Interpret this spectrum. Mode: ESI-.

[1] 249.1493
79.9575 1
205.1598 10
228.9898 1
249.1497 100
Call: C15H21O3-; most likely C15H22O3 as [M-H]-. No structure assigned. Estimated probability 0.90.
Possible structures for C15H22O3 [M-H]- (probability): 3,5-Di-Tert-Butyl-4-Hydroxybenzoic Acid, CC(C)(C)c1cc(C(=O)O)cc(C(C)(C)C)c1O, p=0.15 | none of these, p=0.85
Peak formulas, by exact mass: 249.1497 C15H21O3- (precursor) | 205.1598 C14H21O-
